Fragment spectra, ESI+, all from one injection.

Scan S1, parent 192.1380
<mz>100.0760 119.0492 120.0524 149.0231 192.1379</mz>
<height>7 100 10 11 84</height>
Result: The ion is C12H18NO+. It comes off at 230 s.
Peak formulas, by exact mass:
  192.1379 C12H18NO+ precursor
  119.0492 C8H7O+ (C4H11N lost)
  100.0760 C5H10NO+ (C7H8 lost)

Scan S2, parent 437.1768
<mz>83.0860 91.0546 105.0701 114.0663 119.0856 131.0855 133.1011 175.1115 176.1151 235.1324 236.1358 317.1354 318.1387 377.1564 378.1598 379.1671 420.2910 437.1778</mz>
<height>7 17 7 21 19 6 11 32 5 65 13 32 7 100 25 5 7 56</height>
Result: Ion C20H30NaO9+, likely [M+Na]+ of C20H30O9; structure open. Likely class: Carboxylic acids and derivatives. It comes off at 234 s.
Peak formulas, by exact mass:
  437.1778 C20H30NaO9+ precursor
  377.1564 C18H26NaO7+ (C2H4O2 lost)
  317.1354 C16H22NaO5+
  235.1324 C14H19O3+
  175.1115 C12H15O+
  133.1011 C10H13+
  131.0855 C10H11+
  119.0856 C9H11+
  105.0701 C8H9+
  91.0546 C7H7+
  83.0860 C6H11+
Ranked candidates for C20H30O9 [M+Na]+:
  C=C(CCOC(C)=O)CC1CC(OC(C)=O)C(OC(C)=O)C(CCOC(C)=O)O1 0.11
  CC(=O)OC(C)CC(CC(CC1CC2CC(CC(=O)O2)O1)OC(C)=O)OC(C)=O (in silico) 0.09
  CC(=O)OC(C)CC(CC(CC1CC(OC(C)=O)C=CO1)OC(C)=O)OC(C)=O (in silico) 0.05
  C=CC(CC(COC(C)=O)OC(C)=O)OC(C=C)CC(COC(C)=O)OC(C)=O 0.04
  not listed 0.71

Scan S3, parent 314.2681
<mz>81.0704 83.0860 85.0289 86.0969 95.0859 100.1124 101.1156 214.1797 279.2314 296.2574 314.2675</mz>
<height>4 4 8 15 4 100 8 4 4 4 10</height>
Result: The ion is C18H36NO3+. It comes off at 232 s.
Peak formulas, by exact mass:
  314.2675 C18H36NO3+ precursor
  214.1797 C12H24NO2+
  95.0859 C7H11+
  85.0289 C4H5O2+
  81.0704 C6H9+

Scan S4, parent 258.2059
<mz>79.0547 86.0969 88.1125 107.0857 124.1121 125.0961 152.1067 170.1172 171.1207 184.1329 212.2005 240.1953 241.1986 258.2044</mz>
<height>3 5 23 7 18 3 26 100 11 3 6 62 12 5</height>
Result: Ion C14H28NO3+, likely [M+H]+ of C14H27NO3; structure open. Likely class: Fatty Acyls. It comes off at 223 s.
Peak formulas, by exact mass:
  258.2044 C14H28NO3+ precursor
  240.1953 C14H26NO2+ (H2O lost)
  212.2005 C13H26NO+ (CH2O2 lost)
  170.1172 C9H16NO2+ (C5H12O lost)
  124.1121 C8H14N+
  107.0857 C8H11+
  88.1125 C5H14N+
  86.0969 C5H12N+
Ranked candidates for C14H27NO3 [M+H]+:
  9-oxo-9-(pentylamino)nonanoic acid, CCCCCNC(=O)CCCCCCCC(=O)O 0.26
  CCC(C)CNC(=O)CCCCCCCC(=O)O (in silico) 0.07
  not listed 0.67

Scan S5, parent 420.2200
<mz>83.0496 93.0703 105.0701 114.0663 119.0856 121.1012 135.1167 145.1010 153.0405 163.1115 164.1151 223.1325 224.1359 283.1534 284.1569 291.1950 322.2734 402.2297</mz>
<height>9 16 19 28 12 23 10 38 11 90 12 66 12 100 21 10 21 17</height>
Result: Ion C19H34NO9+, likely [M+NH4]+ of C19H30O9; structure open. It comes off at 224 s.
Peak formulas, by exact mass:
  291.1950 C18H27O3+
  283.1534 C15H23O5+
  223.1325 C13H19O3+
  163.1115 C11H15O+
  153.0405 C4H9O6+
  145.1010 C11H13+
  135.1167 C10H15+
  121.1012 C9H13+
  119.0856 C9H11+
  105.0701 C8H9+
  93.0703 C7H9+
  83.0496 C5H7O+
Ranked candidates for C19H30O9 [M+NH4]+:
  CC(=O)OCC(OC(C)=O)C(OC(C)=O)C1OC(C)(C)CC(OC(C)=O)C1C 0.07
  CCC(OC(C)=O)C(C)C1OC(OC(C)=O)(C(=O)OC)CC(OC(C)=O)C1C 0.03
  not listed 0.90

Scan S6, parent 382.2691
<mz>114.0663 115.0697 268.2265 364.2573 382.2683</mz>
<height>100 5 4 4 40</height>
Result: Formula C20H35N3O4 ([M+H]+), rings plus double bonds: 5. No structure assigned. It comes off at 234 s.
Peak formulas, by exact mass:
  382.2683 C20H36N3O4+ precursor
  268.2265 C16H30NO2+
  114.0663 C4H8N3O+

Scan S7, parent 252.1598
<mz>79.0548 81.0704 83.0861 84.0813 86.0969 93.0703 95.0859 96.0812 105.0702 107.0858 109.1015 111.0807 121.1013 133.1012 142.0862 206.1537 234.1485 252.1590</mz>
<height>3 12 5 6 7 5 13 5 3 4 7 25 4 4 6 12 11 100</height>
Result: Ion C14H22NO3+, likely [M+H]+ of C14H21NO3; structure open. It comes off at 219 s.
Peak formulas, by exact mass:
  252.1590 C14H22NO3+ precursor
  234.1485 C14H20NO2+ (H2O lost)
  206.1537 C13H20NO+ (CH2O2 lost)
  142.0862 C7H12NO2+
  133.1012 C10H13+
  121.1013 C9H13+
  111.0807 C7H11O+
  109.1015 C8H13+
  107.0858 C8H11+
  105.0702 C8H9+
  96.0812 C6H10N+
  95.0859 C7H11+
  93.0703 C7H9+
  86.0969 C5H12N+
  84.0813 C5H10N+
  83.0861 C6H11+
  81.0704 C6H9+
  79.0548 C6H7+

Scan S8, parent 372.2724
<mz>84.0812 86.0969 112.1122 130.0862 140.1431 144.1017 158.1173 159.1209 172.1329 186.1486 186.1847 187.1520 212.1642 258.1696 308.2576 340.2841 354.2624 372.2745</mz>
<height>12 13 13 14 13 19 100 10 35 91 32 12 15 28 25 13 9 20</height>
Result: Best ion formula, uncertain: C20H38NO5+. It comes off at 232 s.
Peak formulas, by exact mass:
  372.2745 C20H38NO5+ precursor
  354.2624 C20H36NO4+ (H2O lost)
  308.2576 C19H34NO2+ (CH2O2 + H2O lost)
  258.1696 C13H24NO4+
  212.1642 C12H22NO2+
  186.1847 C11H24NO+
  186.1486 C10H20NO2+
  172.1329 C9H18NO2+
  158.1173 C8H16NO2+
  144.1017 C7H14NO2+
  140.1431 C9H18N+
  130.0862 C6H12NO2+
  112.1122 C7H14N+
  86.0969 C5H12N+
  84.0812 C5H10N+

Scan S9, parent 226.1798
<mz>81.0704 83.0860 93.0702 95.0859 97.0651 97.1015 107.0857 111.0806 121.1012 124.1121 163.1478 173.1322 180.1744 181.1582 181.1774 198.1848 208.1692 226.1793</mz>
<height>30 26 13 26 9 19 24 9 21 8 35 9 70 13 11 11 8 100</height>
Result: Level 3: related to the [M+H-H2O]+ ion of Brassylic acid, O=C(O)CCCCCCCCCCCC(=O)O, with +HN -O (-0.9840 Da). 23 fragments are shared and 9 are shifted. That gives C13H24NO2+. Probably O replaced by NH (such as acid to amide); the site is not known. The scaffold is a hypothesis. It comes off at 222 s.
Peak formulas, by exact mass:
  226.1793 C13H24NO2+ precursor
  208.1692 C13H22NO+ (H2O lost)
  181.1582 C12H21O+ (CH3NO lost)
  180.1744 C12H22N+ (CH2O2 lost)
  173.1322 C13H17+ (2 H2O + NH3 lost)
  163.1478 C12H19+ (CH5NO2 lost)
  124.1121 C8H14N+
  121.1012 C9H13+
  111.0806 C7H11O+
  107.0857 C8H11+
  97.1015 C7H13+
  97.0651 C6H9O+
  95.0859 C7H11+
  93.0702 C7H9+
  83.0860 C6H11+
  81.0704 C6H9+

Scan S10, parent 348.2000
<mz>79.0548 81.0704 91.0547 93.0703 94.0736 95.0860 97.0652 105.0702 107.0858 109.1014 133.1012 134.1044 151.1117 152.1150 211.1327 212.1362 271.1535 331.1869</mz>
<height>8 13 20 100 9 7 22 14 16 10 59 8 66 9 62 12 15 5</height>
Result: Ion C16H30NO7+, likely [M+NH4]+ of C16H26O7; structure open. It comes off at 217 s.
Peak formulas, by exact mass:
  271.1535 C14H23O5+ (C2H7NO2 lost)
  211.1327 C12H19O3+
  151.1117 C10H15O+
  133.1012 C10H13+
  109.1014 C8H13+
  107.0858 C8H11+
  105.0702 C8H9+
  97.0652 C6H9O+
  95.0860 C7H11+
  93.0703 C7H9+
  91.0547 C7H7+
  81.0704 C6H9+
  79.0548 C6H7+

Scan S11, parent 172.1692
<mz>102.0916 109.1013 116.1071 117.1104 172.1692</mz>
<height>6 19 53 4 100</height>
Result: The ion is C10H22NO+. It comes off at 229 s.
Peak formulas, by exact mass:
  172.1692 C10H22NO+ precursor
  116.1071 C6H14NO+ (C4H8 lost)
  109.1013 C8H13+ (C2H9NO lost)
  102.0916 C5H12NO+ (C5H10 lost)

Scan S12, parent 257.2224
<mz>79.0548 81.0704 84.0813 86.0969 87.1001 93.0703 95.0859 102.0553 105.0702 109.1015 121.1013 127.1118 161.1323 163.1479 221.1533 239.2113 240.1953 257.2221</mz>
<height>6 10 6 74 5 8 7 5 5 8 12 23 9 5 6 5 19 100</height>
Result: Best ion formula, uncertain: C14H29N2O2+. It comes off at 219 s.
Peak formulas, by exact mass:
  257.2221 C14H29N2O2+ precursor
  240.1953 C14H26NO2+ (NH3 lost)
  239.2113 C14H27N2O+ (H2O lost)
  163.1479 C12H19+ (C2H10N2O2 lost)
  161.1323 C12H17+ (C2H12N2O2 lost)
  127.1118 C8H15O+
  121.1013 C9H13+
  109.1015 C8H13+
  105.0702 C8H9+
  102.0553 C4H8NO2+
  95.0859 C7H11+
  93.0703 C7H9+
  86.0969 C5H12N+
  84.0813 C5H10N+
  81.0704 C6H9+
  79.0548 C6H7+

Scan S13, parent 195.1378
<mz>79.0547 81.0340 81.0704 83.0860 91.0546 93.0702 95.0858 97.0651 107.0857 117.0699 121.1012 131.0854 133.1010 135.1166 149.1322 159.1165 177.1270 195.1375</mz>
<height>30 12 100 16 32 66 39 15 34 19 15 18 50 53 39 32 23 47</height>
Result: The ion is C12H19O2+. It comes off at 225 s.
Peak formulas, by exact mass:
  195.1375 C12H19O2+ precursor
  177.1270 C12H17O+ (H2O lost)
  159.1165 C12H15+ (2 H2O lost)
  149.1322 C11H17+ (CH2O2 lost)
  135.1166 C10H15+ (C2H4O2 lost)
  133.1010 C10H13+ (C2H6O2 lost)
  131.0854 C10H11+ (C2H8O2 lost)
  121.1012 C9H13+ (C3H6O2 lost)
  117.0699 C9H9+ (C3H10O2 lost)
  107.0857 C8H11+ (C4H8O2 lost)
  97.0651 C6H9O+ (C6H10O lost)
  95.0858 C7H11+
  93.0702 C7H9+
  91.0546 C7H7+
  83.0860 C6H11+
  81.0704 C6H9+
  81.0340 C5H5O+
  79.0547 C6H7+

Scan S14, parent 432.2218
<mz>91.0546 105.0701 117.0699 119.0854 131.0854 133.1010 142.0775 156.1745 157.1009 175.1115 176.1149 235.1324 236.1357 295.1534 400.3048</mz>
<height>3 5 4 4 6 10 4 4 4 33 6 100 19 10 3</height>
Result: Ion C20H34NO9+, likely [M+NH4]+ of C20H30O9; structure open. Likely class: Carboxylic acids and derivatives. It comes off at 234 s.
Peak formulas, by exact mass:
  295.1534 C16H23O5+
  235.1324 C14H19O3+
  175.1115 C12H15O+
  157.1009 C12H13+
  133.1010 C10H13+
  131.0854 C10H11+
  117.0699 C9H9+
  105.0701 C8H9+

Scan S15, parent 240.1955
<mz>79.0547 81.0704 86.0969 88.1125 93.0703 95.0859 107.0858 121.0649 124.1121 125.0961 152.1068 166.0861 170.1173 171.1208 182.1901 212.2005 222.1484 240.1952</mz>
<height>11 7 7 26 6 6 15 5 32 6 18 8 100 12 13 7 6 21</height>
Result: The ion is C14H26NO2+. It comes off at 223 s.
Peak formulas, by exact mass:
  240.1952 C14H26NO2+ precursor
  212.2005 C13H26NO+ (CO lost)
  182.1901 C12H24N+ (C2H2O2 lost)
  170.1173 C9H16NO2+ (C5H10 lost)
  152.1068 C9H14NO+ (C5H12O lost)
  125.0961 C8H13O+
  124.1121 C8H14N+
  121.0649 C8H9O+
  107.0858 C8H11+
  95.0859 C7H11+
  93.0703 C7H9+
  88.1125 C5H14N+
  86.0969 C5H12N+
  81.0704 C6H9+
  79.0547 C6H7+
Ranked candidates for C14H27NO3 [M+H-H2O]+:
  9-oxo-9-(pentylamino)nonanoic acid, CCCCCNC(=O)CCCCCCCC(=O)O 0.09
  CCC(C)CNC(=O)CCCCCCCC(=O)O (in silico) 0.05
  not listed 0.86

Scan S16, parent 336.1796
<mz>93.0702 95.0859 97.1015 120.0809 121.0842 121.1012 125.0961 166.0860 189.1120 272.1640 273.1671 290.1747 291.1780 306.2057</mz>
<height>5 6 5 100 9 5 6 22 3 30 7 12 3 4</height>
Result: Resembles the [M+H]+ spectrum of 3-hydroxynonanoyl phenylalanine (CCCCCCC(O)CC(=O)NC(Cc1ccccc1)C(=O)O, m/z 322.2013); the precursor differs by +O -H2. (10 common, 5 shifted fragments) Formula C18H25NO5, [M+H]+. The link is tentative. It comes off at 209 s.
Peak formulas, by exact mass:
  290.1747 C17H24NO3+ (CH2O2 lost)
  272.1640 C17H22NO2+ (CH2O2 + H2O lost)
  166.0860 C9H12NO2+
  125.0961 C8H13O+
  121.1012 C9H13+
  120.0809 C8H10N+
  97.1015 C7H13+
  95.0859 C7H11+
  93.0702 C7H9+

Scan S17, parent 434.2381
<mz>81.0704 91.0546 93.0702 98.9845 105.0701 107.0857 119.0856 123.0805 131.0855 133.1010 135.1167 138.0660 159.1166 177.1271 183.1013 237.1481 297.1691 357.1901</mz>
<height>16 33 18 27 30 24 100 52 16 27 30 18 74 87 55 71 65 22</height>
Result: Ion C20H36NO9+, likely [M+NH4]+ of C20H32O9; structure open. Likely class: Carboxylic acids and derivatives. It comes off at 237 s.
Peak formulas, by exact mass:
  357.1901 C18H29O7+ (C2H7NO2 lost)
  297.1691 C16H25O5+
  237.1481 C14H21O3+
  183.1013 C10H15O3+
  177.1271 C12H17O+
  159.1166 C12H15+
  135.1167 C10H15+
  133.1010 C10H13+
  131.0855 C10H11+
  123.0805 C8H11O+
  119.0856 C9H11+
  107.0857 C8H11+
  105.0701 C8H9+
  93.0702 C7H9+
  91.0546 C7H7+
  81.0704 C6H9+

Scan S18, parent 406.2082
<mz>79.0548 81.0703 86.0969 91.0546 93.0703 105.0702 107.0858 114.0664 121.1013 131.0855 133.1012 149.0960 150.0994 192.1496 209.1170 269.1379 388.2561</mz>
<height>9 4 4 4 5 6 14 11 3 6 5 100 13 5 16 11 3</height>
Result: Ion C18H32NO9+, likely [M+NH4]+ of C18H28O9; structure open. It comes off at 220 s.
Peak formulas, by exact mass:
  269.1379 C14H21O5+
  209.1170 C12H17O3+
  149.0960 C10H13O+
  133.1012 C10H13+
  131.0855 C10H11+
  107.0858 C8H11+
  105.0702 C8H9+
  93.0703 C7H9+
  79.0548 C6H7+
Ranked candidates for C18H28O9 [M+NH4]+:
  CC(=O)OCC(OC(C)=O)C1(C)CCC(C(C)(COC(C)=O)OC(C)=O)O1 0.11
  not listed 0.89

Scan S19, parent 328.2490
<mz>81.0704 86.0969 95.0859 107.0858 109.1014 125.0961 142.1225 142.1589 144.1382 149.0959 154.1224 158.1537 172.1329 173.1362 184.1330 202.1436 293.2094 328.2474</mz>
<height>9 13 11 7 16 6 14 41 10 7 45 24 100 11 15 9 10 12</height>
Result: The ion is C18H34NO4+. It comes off at 222 s.
Peak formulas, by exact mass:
  328.2474 C18H34NO4+ precursor
  202.1436 C10H20NO3+
  184.1330 C10H18NO2+
  172.1329 C9H18NO2+
  158.1537 C9H20NO+
  154.1224 C9H16NO+
  149.0959 C10H13O+
  144.1382 C8H18NO+
  142.1589 C9H20N+
  142.1225 C8H16NO+
  125.0961 C8H13O+
  109.1014 C8H13+
  107.0858 C8H11+
  95.0859 C7H11+
  86.0969 C5H12N+
  81.0704 C6H9+

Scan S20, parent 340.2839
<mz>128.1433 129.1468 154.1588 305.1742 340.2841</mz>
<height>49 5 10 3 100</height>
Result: The ion is C20H38NO3+. It comes off at 236 s.
Peak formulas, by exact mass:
  340.2841 C20H38NO3+ precursor
  154.1588 C10H20N+
  128.1433 C8H18N+

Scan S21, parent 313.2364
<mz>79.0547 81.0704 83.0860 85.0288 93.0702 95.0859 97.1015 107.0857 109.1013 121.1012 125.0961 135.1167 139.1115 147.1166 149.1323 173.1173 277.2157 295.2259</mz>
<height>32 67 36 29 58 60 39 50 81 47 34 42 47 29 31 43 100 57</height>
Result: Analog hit: FA 18:2;O3 | [M+H-H2O]+ | delta +2.0157 | +H2. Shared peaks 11, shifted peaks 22. Ion formula C18H33O4+. Treat the relationship as a lead only. It comes off at 226 s.
Peak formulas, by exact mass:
  295.2259 C18H31O3+ (H2O lost)
  277.2157 C18H29O2+ (2 H2O lost)
  149.1323 C11H17+
  147.1166 C11H15+
  139.1115 C9H15O+
  135.1167 C10H15+
  125.0961 C8H13O+
  121.1012 C9H13+
  109.1013 C8H13+
  107.0857 C8H11+
  97.1015 C7H13+
  95.0859 C7H11+
  93.0702 C7H9+
  83.0860 C6H11+
  81.0704 C6H9+
  79.0547 C6H7+

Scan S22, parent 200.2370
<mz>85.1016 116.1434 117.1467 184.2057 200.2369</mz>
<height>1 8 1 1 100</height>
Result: The ion is C13H30N+. It comes off at 227 s.
Peak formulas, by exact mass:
  200.2369 C13H30N+ precursor
  184.2057 C12H26N+ (CH4 lost)
  116.1434 C7H18N+ (C6H12 lost)
  85.1016 C6H13+

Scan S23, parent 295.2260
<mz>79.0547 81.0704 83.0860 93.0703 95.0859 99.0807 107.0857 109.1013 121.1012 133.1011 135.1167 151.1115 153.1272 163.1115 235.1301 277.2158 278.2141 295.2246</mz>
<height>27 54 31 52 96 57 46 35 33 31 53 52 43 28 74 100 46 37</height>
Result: The ion is C18H31O3+. It comes off at 239 s.
Peak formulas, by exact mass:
  295.2246 C18H31O3+ precursor
  277.2158 C18H29O2+ (H2O lost)
  163.1115 C11H15O+
  153.1272 C10H17O+
  151.1115 C10H15O+
  135.1167 C10H15+
  133.1011 C10H13+
  121.1012 C9H13+
  109.1013 C8H13+
  107.0857 C8H11+
  99.0807 C6H11O+
  95.0859 C7H11+
  93.0703 C7H9+
  83.0860 C6H11+
  81.0704 C6H9+
  79.0547 C6H7+

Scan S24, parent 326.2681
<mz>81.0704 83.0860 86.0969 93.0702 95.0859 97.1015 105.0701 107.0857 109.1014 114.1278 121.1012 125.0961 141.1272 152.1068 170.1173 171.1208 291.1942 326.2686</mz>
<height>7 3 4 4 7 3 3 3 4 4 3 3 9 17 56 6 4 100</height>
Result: The ion is C19H36NO3+. It comes off at 238 s.
Peak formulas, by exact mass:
  326.2686 C19H36NO3+ precursor
  170.1173 C9H16NO2+
  152.1068 C9H14NO+
  141.1272 C9H17O+
  125.0961 C8H13O+
  121.1012 C9H13+
  109.1014 C8H13+
  107.0857 C8H11+
  105.0701 C8H9+
  97.1015 C7H13+
  95.0859 C7H11+
  93.0702 C7H9+
  83.0860 C6H11+
  81.0704 C6H9+

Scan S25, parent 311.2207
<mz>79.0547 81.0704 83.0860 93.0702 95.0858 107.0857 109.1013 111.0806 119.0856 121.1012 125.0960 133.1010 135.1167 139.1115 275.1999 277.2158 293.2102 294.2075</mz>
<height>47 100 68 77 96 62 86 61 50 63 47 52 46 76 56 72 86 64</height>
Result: The ion is C18H31O4+. It comes off at 229 s.
Peak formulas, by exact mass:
  293.2102 C18H29O3+ (H2O lost)
  275.1999 C18H27O2+ (2 H2O lost)
  139.1115 C9H15O+
  135.1167 C10H15+
  133.1010 C10H13+
  125.0960 C8H13O+
  121.1012 C9H13+
  119.0856 C9H11+
  111.0806 C7H11O+
  109.1013 C8H13+
  107.0857 C8H11+
  95.0858 C7H11+
  93.0702 C7H9+
  83.0860 C6H11+
  81.0704 C6H9+
  79.0547 C6H7+

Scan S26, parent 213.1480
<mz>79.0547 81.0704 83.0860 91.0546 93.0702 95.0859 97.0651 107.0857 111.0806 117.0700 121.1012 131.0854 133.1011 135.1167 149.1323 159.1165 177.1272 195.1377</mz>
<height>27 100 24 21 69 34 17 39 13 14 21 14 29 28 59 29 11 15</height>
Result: The ion is C12H21O3+. It comes off at 225 s.
Peak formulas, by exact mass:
  195.1377 C12H19O2+ (H2O lost)
  177.1272 C12H17O+ (2 H2O lost)
  159.1165 C12H15+ (3 H2O lost)
  149.1323 C11H17+ (CH2O2 + H2O lost)
  135.1167 C10H15+ (C2H6O3 lost)
  133.1011 C10H13+ (C2H8O3 lost)
  131.0854 C10H11+ (C2H10O3 lost)
  121.1012 C9H13+ (C3H8O3 lost)
  117.0700 C9H9+ (C3H12O3 lost)
  111.0806 C7H11O+
  107.0857 C8H11+
  97.0651 C6H9O+
  95.0859 C7H11+
  93.0702 C7H9+
  91.0546 C7H7+
  83.0860 C6H11+
  81.0704 C6H9+
  79.0547 C6H7+

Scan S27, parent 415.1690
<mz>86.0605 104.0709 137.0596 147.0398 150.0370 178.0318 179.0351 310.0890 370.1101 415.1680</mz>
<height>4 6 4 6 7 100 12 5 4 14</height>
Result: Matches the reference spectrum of Diltiazem. Formula C22H26N2O4S, ion [M+H]+, structure COc1ccc(C2Sc3ccccc3N(CCN(C)C)C(=O)C2OC(C)=O)cc1. It comes off at 210 s.
Peak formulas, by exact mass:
  415.1680 C22H27N2O4S+ precursor
  370.1101 C20H20NO4S+ (C2H7N lost)
  310.0890 C18H16NO2S+
  178.0318 C9H8NOS+
  150.0370 C8H8NS+
  137.0596 C8H9O2+

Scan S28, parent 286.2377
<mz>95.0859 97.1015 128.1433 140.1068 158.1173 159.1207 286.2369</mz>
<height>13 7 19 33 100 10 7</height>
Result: Ion C16H32NO3+, likely [M+H]+ of C16H31NO3; structure open. It comes off at 212 s.
Peak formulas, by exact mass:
  286.2369 C16H32NO3+ precursor
  158.1173 C8H16NO2+
  140.1068 C8H14NO+
  128.1433 C8H18N+
  97.1015 C7H13+
  95.0859 C7H11+

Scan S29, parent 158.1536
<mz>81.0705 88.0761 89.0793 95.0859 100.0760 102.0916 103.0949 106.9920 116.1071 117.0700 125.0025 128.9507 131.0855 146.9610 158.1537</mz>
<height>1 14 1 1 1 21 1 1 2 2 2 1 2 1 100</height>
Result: Ion C9H20NO+, likely [M+H]+ of C9H19NO; structure open. It comes off at 239 s.
Peak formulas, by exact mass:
  158.1537 C9H20NO+ precursor
  116.1071 C6H14NO+ (C3H6 lost)
  102.0916 C5H12NO+ (C4H8 lost)
  95.0859 C7H11+ (C2H9NO lost)
  88.0761 C4H10NO+ (C5H10 lost)
  81.0705 C6H9+ (C3H11NO lost)
Ranked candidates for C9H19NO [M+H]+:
  Nonanamide, CCCCCCCCC(N)=O 0.30
  not listed 0.70

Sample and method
Species: Homo sapiens
MS platform: Q Exactive
Preparation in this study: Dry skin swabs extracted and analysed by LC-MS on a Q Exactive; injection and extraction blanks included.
Sample metadata: material: skin swab, left hip (dry swab); clinical group: post rupture; time: 16 days since placement
Dataset: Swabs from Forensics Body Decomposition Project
